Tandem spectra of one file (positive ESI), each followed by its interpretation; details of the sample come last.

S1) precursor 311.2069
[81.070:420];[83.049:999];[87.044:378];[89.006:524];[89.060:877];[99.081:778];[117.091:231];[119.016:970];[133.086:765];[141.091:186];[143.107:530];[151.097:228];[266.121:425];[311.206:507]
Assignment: Ion C14H31O7+, likely [M+H]+ of C14H30O7; structure open. Estimated probability 0.96. Observed at 4.2 min.
Peak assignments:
- 311.206: C14H31O7+ precursor
- 151.097: C6H15O4+
- 143.107: C8H15O2+
- 141.091: C8H13O2+
- 133.086: C6H13O3+
- 117.091: C6H13O2+
- 99.081: C6H11O+
- 89.060: C4H9O2+
- 87.044: C4H7O2+
- 83.049: C5H7O+
- 81.070: C6H9+

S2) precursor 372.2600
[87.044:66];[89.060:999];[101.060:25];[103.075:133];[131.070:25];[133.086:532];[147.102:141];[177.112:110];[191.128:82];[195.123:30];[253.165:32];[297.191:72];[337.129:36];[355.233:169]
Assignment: Ion C16H38NO8+, likely [M+NH4]+ of C16H34O8; structure open. Class: Organooxygen compounds. Estimated probability 0.98. Observed at 4.2 min.
Peak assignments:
- 355.233: C16H35O8+
- 297.191: C13H29O7+
- 191.128: C9H19O4+
- 177.112: C8H17O4+
- 147.102: C7H15O3+
- 133.086: C6H13O3+
- 103.075: C5H11O2+
- 89.060: C4H9O2+
- 87.044: C4H7O2+

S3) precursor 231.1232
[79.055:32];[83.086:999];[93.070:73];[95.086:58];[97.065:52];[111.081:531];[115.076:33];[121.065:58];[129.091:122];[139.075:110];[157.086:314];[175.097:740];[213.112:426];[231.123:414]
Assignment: Composition C11H19O5+; not identified further. Estimated probability 0.99. Observed at 4.2 min.
Peak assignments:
- 231.123: C11H19O5+ precursor
- 213.112: C11H17O4+
- 175.097: C8H15O4+
- 157.086: C8H13O3+
- 139.075: C8H11O2+
- 129.091: C7H13O2+
- 121.065: C8H9O+
- 111.081: C7H11O+
- 97.065: C6H9O+
- 95.086: C7H11+
- 93.070: C7H9+
- 83.086: C6H11+

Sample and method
Source given for the study: environmental samples
Acquired on: Q Exactive
Preparation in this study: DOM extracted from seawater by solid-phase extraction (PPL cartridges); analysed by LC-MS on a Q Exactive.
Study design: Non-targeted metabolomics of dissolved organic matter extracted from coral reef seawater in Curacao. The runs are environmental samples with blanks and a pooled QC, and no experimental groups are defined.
Extract: solid-phase extraction (PPL)
Setting: coral reef
Method: Q Exactive LC-MS
Material: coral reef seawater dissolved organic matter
Title: DOM - Curacao Coral Reef
Repository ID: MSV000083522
